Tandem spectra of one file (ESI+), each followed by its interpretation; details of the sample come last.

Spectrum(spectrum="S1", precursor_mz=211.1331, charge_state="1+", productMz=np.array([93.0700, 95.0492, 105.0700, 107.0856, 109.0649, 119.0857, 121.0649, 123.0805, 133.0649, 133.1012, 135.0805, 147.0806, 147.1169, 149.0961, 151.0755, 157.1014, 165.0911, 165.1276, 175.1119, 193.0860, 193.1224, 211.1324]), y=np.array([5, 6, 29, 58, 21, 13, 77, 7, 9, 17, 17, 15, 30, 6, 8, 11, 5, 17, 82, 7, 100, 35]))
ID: Composition C12H19O3+; not identified further. It comes off at 3.2 min.
Peaks: 211.1324: precursor | 193.1224: C12H17O2+ (H2O lost) | 175.1119: C12H15O+ (2 H2O lost) | 165.1276: C11H17O+ (CH2O2 lost) | 157.1014: C12H13+ (3 H2O lost) | 151.0755: C9H11O2+ (C3H8O lost) | 147.1169: C11H15+ (CH2O2 + H2O lost) | 147.0806: C10H11O+ (C2H8O2 lost) | 133.0649: C9H9O+ (C3H10O2 lost) | 119.0857: C9H11+ (C3H8O3 lost) | 109.0649: C7H9O+ | 107.0856: C8H11+ | 105.0700: C8H9+ | 95.0492: C6H7O+ | 93.0700: C7H9+

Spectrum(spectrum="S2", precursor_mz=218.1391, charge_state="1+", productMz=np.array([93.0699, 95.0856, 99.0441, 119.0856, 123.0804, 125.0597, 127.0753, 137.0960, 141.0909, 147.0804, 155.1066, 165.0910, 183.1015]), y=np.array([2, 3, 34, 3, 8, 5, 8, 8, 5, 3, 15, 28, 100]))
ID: C10H20NO4+; most likely C10H16O4 as [M+NH4]+. No structure assigned. It comes off at 3.2 min.
Peaks: 183.1015: C10H15O3+ (H2O + NH3 lost) | 155.1066: C9H15O2+ (CH5NO2 lost) | 141.0909: C8H13O2+ (C2H7NO2 lost) | 137.0960: C9H13O+ (CH7NO3 lost) | 127.0753: C7H11O2+ (C3H9NO2 lost) | 99.0441: C5H7O2+
Possible structures for C10H16O4 [M+NH4]+ (probability): 6,9-dioxo-decanoic acid, CC(=O)CCC(=O)CCCCC(=O)O, p=0.22 | something else, p=0.78

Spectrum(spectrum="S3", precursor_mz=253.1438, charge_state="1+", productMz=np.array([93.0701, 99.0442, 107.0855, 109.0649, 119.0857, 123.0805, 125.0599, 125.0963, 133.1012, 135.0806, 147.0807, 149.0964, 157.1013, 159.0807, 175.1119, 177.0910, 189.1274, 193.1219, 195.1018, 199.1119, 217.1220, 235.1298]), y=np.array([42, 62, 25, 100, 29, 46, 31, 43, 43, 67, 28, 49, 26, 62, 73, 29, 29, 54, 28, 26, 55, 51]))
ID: Composition C14H21O4+; not identified further. It comes off at 3.2 min.
Peaks: 217.1220: C14H17O2+ (2 H2O lost) | 199.1119: C14H15O+ (3 H2O lost) | 195.1018: C11H15O3+ (C3H6O lost) | 193.1219: C12H17O2+ (C2H4O2 lost) | 189.1274: C13H17O+ (CH2O2 + H2O lost) | 177.0910: C11H13O2+ (C3H8O2 lost) | 175.1119: C12H15O+ (C2H6O3 lost) | 159.0807: C11H11O+ (C3H10O3 lost) | 157.1013: C12H13+ (C2H8O4 lost) | 147.0807: C10H11O+ | 125.0963: C8H13O+ | 119.0857: C9H11+ | 109.0649: C7H9O+ | 107.0855: C8H11+ | 99.0442: C5H7O2+ | 93.0701: C7H9+

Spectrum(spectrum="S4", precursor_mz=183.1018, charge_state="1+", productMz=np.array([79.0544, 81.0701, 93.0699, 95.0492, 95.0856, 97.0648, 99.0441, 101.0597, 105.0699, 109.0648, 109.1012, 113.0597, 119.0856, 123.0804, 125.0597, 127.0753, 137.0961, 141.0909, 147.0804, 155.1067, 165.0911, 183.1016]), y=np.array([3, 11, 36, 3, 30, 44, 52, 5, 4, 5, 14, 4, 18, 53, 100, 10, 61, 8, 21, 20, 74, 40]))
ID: Composition C10H15O3+; not identified further. It comes off at 3.2 min.
Peaks: 183.1016: precursor | 155.1067: C9H15O2+ (CO lost) | 147.0804: C10H11O+ (2 H2O lost) | 141.0909: C8H13O2+ (C2H2O lost) | 137.0961: C9H13O+ (CH2O2 lost) | 127.0753: C7H11O2+ (C3H4O lost) | 119.0856: C9H11+ (CH2O2 + H2O lost) | 109.1012: C8H13+ (C2H2O3 lost) | 109.0648: C7H9O+ (C3H6O2 lost) | 105.0699: C8H9+ (C2H6O3 lost) | 101.0597: C5H9O2+ (C5H6O lost) | 99.0441: C5H7O2+ (C5H8O lost) | 97.0648: C6H9O+ (C4H6O2 lost) | 95.0856: C7H11+ (C3H4O3 lost) | 93.0699: C7H9+ (C3H6O3 lost) | 81.0701: C6H9+

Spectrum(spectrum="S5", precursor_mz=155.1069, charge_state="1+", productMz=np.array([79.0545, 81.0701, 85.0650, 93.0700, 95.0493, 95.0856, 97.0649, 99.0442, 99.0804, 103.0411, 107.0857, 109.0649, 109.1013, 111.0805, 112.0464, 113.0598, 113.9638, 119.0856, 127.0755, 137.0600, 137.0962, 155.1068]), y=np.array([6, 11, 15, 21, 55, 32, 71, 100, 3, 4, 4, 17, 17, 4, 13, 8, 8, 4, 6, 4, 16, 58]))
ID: Composition C9H15O2+; not identified further. May be an in-source fragment. It comes off at 3.2 min.
Peaks: 155.1068: precursor | 137.0962: C9H13O+ (H2O lost) | 127.0755: C7H11O2+ (C2H4 lost) | 119.0856: C9H11+ (2 H2O lost) | 113.0598: C6H9O2+ (C3H6 lost) | 109.1013: C8H13+ (CH2O2 lost) | 109.0649: C7H9O+ (C2H6O lost) | 99.0442: C5H7O2+ (C4H8 lost) | 97.0649: C6H9O+ (C3H6O lost) | 95.0856: C7H11+ (C2H4O2 lost) | 95.0493: C6H7O+ (C3H8O lost) | 93.0700: C7H9+ (C2H6O2 lost) | 85.0650: C5H9O+ (C4H6O lost) | 81.0701: C6H9+ (C3H6O2 lost) | 79.0545: C6H7+ (C3H8O2 lost)

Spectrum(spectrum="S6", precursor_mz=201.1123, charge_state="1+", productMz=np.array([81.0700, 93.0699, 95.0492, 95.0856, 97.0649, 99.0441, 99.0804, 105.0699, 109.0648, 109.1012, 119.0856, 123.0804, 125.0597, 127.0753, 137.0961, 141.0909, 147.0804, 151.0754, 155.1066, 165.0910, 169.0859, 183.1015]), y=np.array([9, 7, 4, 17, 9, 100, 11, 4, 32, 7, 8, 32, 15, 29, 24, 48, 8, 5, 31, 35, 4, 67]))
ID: C10H17O4+; most likely C10H16O4 as [M+H]+. No structure assigned. It comes off at 3.3 min.
Peaks: 183.1015: C10H15O3+ (H2O lost) | 169.0859: C9H13O3+ (CH4O lost) | 155.1066: C9H15O2+ (CH2O2 lost) | 151.0754: C9H11O2+ (CH6O2 lost) | 147.0804: C10H11O+ (3 H2O lost) | 141.0909: C8H13O2+ (C2H4O2 lost) | 137.0961: C9H13O+ (CH2O2 + H2O lost) | 127.0753: C7H11O2+ (C3H6O2 lost) | 119.0856: C9H11+ (CH6O4 lost) | 109.1012: C8H13+ (C2H4O4 lost) | 109.0648: C7H9O+ (C3H8O3 lost) | 105.0699: C8H9+ (C2H8O4 lost) | 99.0804: C6H11O+ | 99.0441: C5H7O2+ | 97.0649: C6H9O+ | 95.0856: C7H11+ | 95.0492: C6H7O+ | 93.0699: C7H9+ | 81.0700: C6H9+
Possible structures for C10H16O4 [M+H]+ (probability): 6,9-dioxo-decanoic acid, CC(=O)CCC(=O)CCCCC(=O)O, p=0.31 | something else, p=0.69

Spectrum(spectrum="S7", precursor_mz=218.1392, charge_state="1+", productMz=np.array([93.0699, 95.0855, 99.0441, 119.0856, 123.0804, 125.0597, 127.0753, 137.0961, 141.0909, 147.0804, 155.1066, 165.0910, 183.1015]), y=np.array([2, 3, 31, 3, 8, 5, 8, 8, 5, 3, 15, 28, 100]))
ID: Composition C10H20NO4+; not identified further. It comes off at 3.3 min.
Peaks: 183.1015: C10H15O3+ (H2O + NH3 lost) | 155.1066: C9H15O2+ (CH5NO2 lost) | 141.0909: C8H13O2+ (C2H7NO2 lost) | 137.0961: C9H13O+ (CH7NO3 lost) | 127.0753: C7H11O2+ (C3H9NO2 lost) | 99.0441: C5H7O2+

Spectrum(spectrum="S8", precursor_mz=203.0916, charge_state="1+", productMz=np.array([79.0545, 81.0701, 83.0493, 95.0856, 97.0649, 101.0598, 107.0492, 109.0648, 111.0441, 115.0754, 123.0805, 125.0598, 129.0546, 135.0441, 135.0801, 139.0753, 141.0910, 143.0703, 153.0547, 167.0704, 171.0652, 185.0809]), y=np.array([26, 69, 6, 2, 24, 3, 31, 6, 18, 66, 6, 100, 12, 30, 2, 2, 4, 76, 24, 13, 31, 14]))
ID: Composition C9H15O5+; not identified further. It comes off at 3.3 min.
Peaks: 185.0809: C9H13O4+ (H2O lost) | 171.0652: C8H11O4+ (CH4O lost) | 167.0704: C9H11O3+ (2 H2O lost) | 153.0547: C8H9O3+ (CH6O2 lost) | 143.0703: C7H11O3+ (C2H4O2 lost) | 141.0910: C8H13O2+ (CH2O3 lost) | 135.0441: C8H7O2+ (CH8O3 lost) | 129.0546: C6H9O3+ (C3H6O2 lost) | 115.0754: C6H11O2+ (C3H4O3 lost) | 111.0441: C6H7O2+ (C3H8O3 lost) | 109.0648: C7H9O+ (C2H6O4 lost) | 107.0492: C7H7O+ (C2H8O4 lost) | 97.0649: C6H9O+ | 83.0493: C5H7O+ | 81.0701: C6H9+ | 79.0545: C6H7+

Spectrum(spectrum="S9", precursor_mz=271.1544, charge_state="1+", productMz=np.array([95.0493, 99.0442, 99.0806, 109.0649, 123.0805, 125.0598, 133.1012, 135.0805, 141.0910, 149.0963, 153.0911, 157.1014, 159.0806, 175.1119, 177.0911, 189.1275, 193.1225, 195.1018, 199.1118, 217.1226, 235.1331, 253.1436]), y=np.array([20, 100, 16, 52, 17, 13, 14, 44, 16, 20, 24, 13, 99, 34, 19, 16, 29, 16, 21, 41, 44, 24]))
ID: Composition C14H23O5+; not identified further. It comes off at 3.3 min.
Peaks: 253.1436: C14H21O4+ (H2O lost) | 235.1331: C14H19O3+ (2 H2O lost) | 217.1226: C14H17O2+ (3 H2O lost) | 199.1118: C14H15O+ (H8O4 lost) | 195.1018: C11H15O3+ (C3H8O2 lost) | 193.1225: C12H17O2+ (C2H6O3 lost) | 189.1275: C13H17O+ (CH6O4 lost) | 177.0911: C11H13O2+ (C3H10O3 lost) | 175.1119: C12H15O+ (C2H8O4 lost) | 159.0806: C11H11O+ | 157.1014: C12H13+ | 153.0911: C9H13O2+ | 141.0910: C8H13O2+ | 109.0649: C7H9O+ | 99.0806: C6H11O+ | 99.0442: C5H7O2+ | 95.0493: C6H7O+

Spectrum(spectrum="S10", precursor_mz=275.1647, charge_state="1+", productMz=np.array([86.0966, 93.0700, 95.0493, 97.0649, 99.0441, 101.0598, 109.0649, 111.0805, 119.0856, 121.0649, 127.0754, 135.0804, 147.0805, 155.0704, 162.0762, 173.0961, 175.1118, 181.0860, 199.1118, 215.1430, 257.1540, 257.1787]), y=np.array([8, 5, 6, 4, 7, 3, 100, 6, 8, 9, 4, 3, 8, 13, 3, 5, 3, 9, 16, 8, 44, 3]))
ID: Unknown. It comes off at 3.3 min.

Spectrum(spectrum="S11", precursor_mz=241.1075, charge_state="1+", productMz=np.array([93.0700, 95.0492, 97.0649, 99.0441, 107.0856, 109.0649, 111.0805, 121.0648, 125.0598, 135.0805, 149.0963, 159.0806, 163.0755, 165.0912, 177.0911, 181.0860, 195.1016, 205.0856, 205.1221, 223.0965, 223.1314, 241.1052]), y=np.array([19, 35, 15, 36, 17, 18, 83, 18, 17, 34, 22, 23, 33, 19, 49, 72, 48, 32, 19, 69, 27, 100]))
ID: Not annotated. It comes off at 3.3 min.

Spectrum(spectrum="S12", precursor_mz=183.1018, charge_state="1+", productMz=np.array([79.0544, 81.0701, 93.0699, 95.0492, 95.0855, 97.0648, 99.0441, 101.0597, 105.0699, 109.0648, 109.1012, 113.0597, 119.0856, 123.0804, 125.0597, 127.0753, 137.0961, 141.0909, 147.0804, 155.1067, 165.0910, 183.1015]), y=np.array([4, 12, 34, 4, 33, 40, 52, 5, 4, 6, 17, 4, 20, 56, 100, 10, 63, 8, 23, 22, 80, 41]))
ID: Composition C10H15O3+; not identified further. It comes off at 3.3 min.
Peaks: 183.1015: precursor | 155.1067: C9H15O2+ (CO lost) | 147.0804: C10H11O+ (2 H2O lost) | 141.0909: C8H13O2+ (C2H2O lost) | 137.0961: C9H13O+ (CH2O2 lost) | 127.0753: C7H11O2+ (C3H4O lost) | 119.0856: C9H11+ (CH2O2 + H2O lost) | 113.0597: C6H9O2+ (C4H6O lost) | 109.1012: C8H13+ (C2H2O3 lost) | 109.0648: C7H9O+ (C3H6O2 lost) | 105.0699: C8H9+ (C2H6O3 lost) | 101.0597: C5H9O2+ (C5H6O lost) | 99.0441: C5H7O2+ (C5H8O lost) | 97.0648: C6H9O+ (C4H6O2 lost) | 95.0855: C7H11+ (C3H4O3 lost) | 95.0492: C6H7O+ (C4H8O2 lost) | 93.0699: C7H9+ (C3H6O3 lost) | 81.0701: C6H9+

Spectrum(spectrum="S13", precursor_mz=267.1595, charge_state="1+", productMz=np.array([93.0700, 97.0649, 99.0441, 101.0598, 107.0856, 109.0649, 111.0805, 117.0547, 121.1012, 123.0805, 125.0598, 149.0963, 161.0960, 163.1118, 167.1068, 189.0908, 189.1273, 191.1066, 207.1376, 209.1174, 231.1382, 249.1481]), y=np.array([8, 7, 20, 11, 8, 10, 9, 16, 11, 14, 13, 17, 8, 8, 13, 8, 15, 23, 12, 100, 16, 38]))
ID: Composition C15H23O4+; not identified further. It comes off at 3.4 min.
Peaks: 249.1481: C15H21O3+ (H2O lost) | 231.1382: C15H19O2+ (2 H2O lost) | 209.1174: C12H17O3+ (C3H6O lost) | 207.1376: C13H19O2+ (C2H4O2 lost) | 191.1066: C12H15O2+ (C3H8O2 lost) | 189.1273: C13H17O+ (C2H6O3 lost) | 189.0908: C12H13O2+ (C3H10O2 lost) | 167.1068: C10H15O2+ | 163.1118: C11H15O+ | 161.0960: C11H13O+ | 117.0547: C5H9O3+ | 111.0805: C7H11O+ | 109.0649: C7H9O+ | 107.0856: C8H11+ | 101.0598: C5H9O2+ | 99.0441: C5H7O2+ | 97.0649: C6H9O+ | 93.0700: C7H9+

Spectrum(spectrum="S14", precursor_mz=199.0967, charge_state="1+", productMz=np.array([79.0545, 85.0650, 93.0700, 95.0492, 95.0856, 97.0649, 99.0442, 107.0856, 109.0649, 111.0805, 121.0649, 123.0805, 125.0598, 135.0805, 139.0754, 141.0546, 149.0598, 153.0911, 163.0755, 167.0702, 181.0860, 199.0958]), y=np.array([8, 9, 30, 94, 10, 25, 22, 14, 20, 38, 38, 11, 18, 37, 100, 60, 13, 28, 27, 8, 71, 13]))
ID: C10H15O4+; most likely C10H14O4 as [M+H]+. No structure assigned. It comes off at 3.4 min.
Peaks: 199.0958: precursor | 181.0860: C10H13O3+ (H2O lost) | 167.0702: C9H11O3+ (CH4O lost) | 163.0755: C10H11O2+ (2 H2O lost) | 153.0911: C9H13O2+ (CH2O2 lost) | 149.0598: C9H9O2+ (CH6O2 lost) | 141.0546: C7H9O3+ (C3H6O lost) | 139.0754: C8H11O2+ (C2H4O2 lost) | 111.0805: C7H11O+ (C3H4O3 lost) | 109.0649: C7H9O+ (C3H6O3 lost) | 107.0856: C8H11+ (C2H4O4 lost) | 99.0442: C5H7O2+ | 97.0649: C6H9O+ | 95.0856: C7H11+ | 95.0492: C6H7O+ | 93.0700: C7H9+ | 85.0650: C5H9O+ | 79.0545: C6H7+

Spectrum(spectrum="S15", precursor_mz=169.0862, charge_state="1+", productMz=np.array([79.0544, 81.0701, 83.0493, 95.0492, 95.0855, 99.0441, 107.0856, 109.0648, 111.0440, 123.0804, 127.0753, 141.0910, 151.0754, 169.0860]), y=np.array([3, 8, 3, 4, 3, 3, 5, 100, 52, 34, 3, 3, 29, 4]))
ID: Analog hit: 3-hydroxy-4,6-nonadienoic acid | CCC=CC=CC(O)CC(=O)O | [M+H-H2O]+ | delta +15.9949 | +O. That gives C9H13O3+. The formula is firmer than the structure. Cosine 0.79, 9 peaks. It comes off at 3.4 min.
Peaks: 169.0860: precursor | 151.0754: C9H11O2+ (H2O lost) | 127.0753: C7H11O2+ (C2H2O lost) | 111.0440: C6H7O2+ (C3H6O lost) | 109.0648: C7H9O+ (C2H4O2 lost) | 107.0856: C8H11+ (CH2O3 lost) | 99.0441: C5H7O2+ (C4H6O lost) | 95.0492: C6H7O+ (C3H6O2 lost) | 83.0493: C5H7O+ (C4H6O2 lost) | 81.0701: C6H9+ (C3H4O3 lost) | 79.0544: C6H7+ (C3H6O3 lost)

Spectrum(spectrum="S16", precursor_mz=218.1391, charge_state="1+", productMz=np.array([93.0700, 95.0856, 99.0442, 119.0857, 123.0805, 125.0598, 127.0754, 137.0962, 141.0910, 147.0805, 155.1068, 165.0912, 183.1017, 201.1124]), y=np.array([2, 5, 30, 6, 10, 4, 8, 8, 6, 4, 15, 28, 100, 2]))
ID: C10H20NO4+; most likely C10H16O4 as [M+NH4]+. No structure assigned. It comes off at 3.4 min.
Peaks: 183.1017: C10H15O3+ (H2O + NH3 lost) | 155.1068: C9H15O2+ (CH5NO2 lost) | 147.0805: C10H11O+ (H9NO3 lost) | 141.0910: C8H13O2+ (C2H7NO2 lost) | 137.0962: C9H13O+ (CH7NO3 lost) | 127.0754: C7H11O2+ (C3H9NO2 lost) | 119.0857: C9H11+ (CH9NO4 lost) | 99.0442: C5H7O2+ | 95.0856: C7H11+
Possible structures for C10H16O4 [M+NH4]+ (probability): 6,9-dioxo-decanoic acid, CC(=O)CCC(=O)CCCCC(=O)O, p=0.22 | something else, p=0.78

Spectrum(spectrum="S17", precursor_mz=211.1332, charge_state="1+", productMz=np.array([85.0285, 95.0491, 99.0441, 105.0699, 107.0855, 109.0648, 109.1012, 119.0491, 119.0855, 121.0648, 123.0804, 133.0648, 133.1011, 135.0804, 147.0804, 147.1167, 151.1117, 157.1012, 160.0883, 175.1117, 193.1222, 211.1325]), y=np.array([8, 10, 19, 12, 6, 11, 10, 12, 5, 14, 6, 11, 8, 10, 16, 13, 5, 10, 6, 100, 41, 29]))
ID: C12H19O3+; most likely C12H18O3 as [M+H]+. No structure assigned. It comes off at 3.4 min.
Peaks: 211.1325: precursor | 193.1222: C12H17O2+ (H2O lost) | 175.1117: C12H15O+ (2 H2O lost) | 157.1012: C12H13+ (3 H2O lost) | 151.1117: C10H15O+ (C2H4O2 lost) | 147.1167: C11H15+ (CH2O2 + H2O lost) | 147.0804: C10H11O+ (C2H8O2 lost) | 133.0648: C9H9O+ (C3H10O2 lost) | 119.0855: C9H11+ (C3H8O3 lost) | 109.1012: C8H13+ | 109.0648: C7H9O+ | 107.0855: C8H11+ | 105.0699: C8H9+ | 99.0441: C5H7O2+ | 95.0491: C6H7O+ | 85.0285: C4H5O2+

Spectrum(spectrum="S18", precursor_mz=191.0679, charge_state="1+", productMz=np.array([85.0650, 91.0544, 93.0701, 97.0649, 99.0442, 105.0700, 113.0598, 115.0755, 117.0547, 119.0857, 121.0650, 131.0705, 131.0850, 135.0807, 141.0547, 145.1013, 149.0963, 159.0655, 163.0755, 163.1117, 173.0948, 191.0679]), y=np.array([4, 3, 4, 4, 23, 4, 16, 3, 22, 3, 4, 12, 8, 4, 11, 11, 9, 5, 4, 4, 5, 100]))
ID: Composition C9H12NaO3+; not identified further. Another ion of the same compound would help confirm this. It comes off at 3.4 min.
Peaks: 191.0679: precursor | 141.0547: C7H9O3+ (C2H3Na lost) | 131.0705: C6H11O3+ (C3HNa lost) | 117.0547: C5H9O3+ (C4H3Na lost) | 115.0755: C6H11O2+ (C3HNaO lost) | 113.0598: C6H9O2+ (C3H3NaO lost) | 105.0700: C8H9+ (CH3NaO3 lost) | 99.0442: C5H7O2+ (C4H5NaO lost) | 97.0649: C6H9O+ (C3H3NaO2 lost) | 93.0701: C7H9+ (C2H3NaO3 lost) | 91.0544: C7H7+ | 85.0650: C5H9O+

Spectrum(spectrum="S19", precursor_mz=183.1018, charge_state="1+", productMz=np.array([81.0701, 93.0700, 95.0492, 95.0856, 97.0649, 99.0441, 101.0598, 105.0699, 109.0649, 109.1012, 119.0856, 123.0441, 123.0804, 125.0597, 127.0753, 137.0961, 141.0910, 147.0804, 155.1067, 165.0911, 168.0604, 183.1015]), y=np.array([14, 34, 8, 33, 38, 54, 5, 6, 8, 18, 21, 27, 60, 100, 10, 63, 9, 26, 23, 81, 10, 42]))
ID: Composition C10H15O3+; not identified further. It comes off at 3.4 min.
Peaks: 183.1015: precursor | 155.1067: C9H15O2+ (CO lost) | 147.0804: C10H11O+ (2 H2O lost) | 141.0910: C8H13O2+ (C2H2O lost) | 137.0961: C9H13O+ (CH2O2 lost) | 127.0753: C7H11O2+ (C3H4O lost) | 123.0441: C7H7O2+ (C3H8O lost) | 119.0856: C9H11+ (CH2O2 + H2O lost) | 109.1012: C8H13+ (C2H2O3 lost) | 109.0649: C7H9O+ (C3H6O2 lost) | 105.0699: C8H9+ (C2H6O3 lost) | 101.0598: C5H9O2+ (C5H6O lost) | 99.0441: C5H7O2+ (C5H8O lost) | 97.0649: C6H9O+ (C4H6O2 lost) | 95.0856: C7H11+ (C3H4O3 lost) | 95.0492: C6H7O+ (C4H8O2 lost) | 93.0700: C7H9+ (C3H6O3 lost) | 81.0701: C6H9+

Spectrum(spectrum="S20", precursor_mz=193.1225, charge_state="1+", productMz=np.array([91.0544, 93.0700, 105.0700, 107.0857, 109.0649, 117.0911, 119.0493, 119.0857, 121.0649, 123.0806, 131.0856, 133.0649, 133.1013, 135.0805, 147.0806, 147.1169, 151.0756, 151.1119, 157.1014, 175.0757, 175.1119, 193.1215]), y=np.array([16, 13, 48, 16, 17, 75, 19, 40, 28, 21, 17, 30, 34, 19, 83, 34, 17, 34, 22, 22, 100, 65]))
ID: Composition C12H17O2+; not identified further. It comes off at 3.4 min.
Peaks: 193.1215: precursor | 175.1119: C12H15O+ (H2O lost) | 157.1014: C12H13+ (2 H2O lost) | 151.1119: C10H15O+ (C2H2O lost) | 151.0756: C9H11O2+ (C3H6 lost) | 147.1169: C11H15+ (CH2O2 lost) | 147.0806: C10H11O+ (C2H6O lost) | 133.0649: C9H9O+ (C3H8O lost) | 131.0856: C10H11+ (C2H6O2 lost) | 119.0857: C9H11+ (C3H6O2 lost) | 119.0493: C8H7O+ (C4H10O lost) | 117.0911: C6H13O2+ (C6H4 lost) | 109.0649: C7H9O+ (C5H8O lost) | 107.0857: C8H11+ (C4H6O2 lost) | 105.0700: C8H9+ (C4H8O2 lost) | 93.0700: C7H9+ | 91.0544: C7H7+

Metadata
Source given for the study: environmental samples
Instrument: Q Exactive
Preparation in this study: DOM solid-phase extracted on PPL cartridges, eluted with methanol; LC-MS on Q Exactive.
Extract: PPL solid-phase extraction, methanol
Material: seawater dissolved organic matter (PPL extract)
Setting: water depth 150 m
Project: DOM - Patagonia Fjord
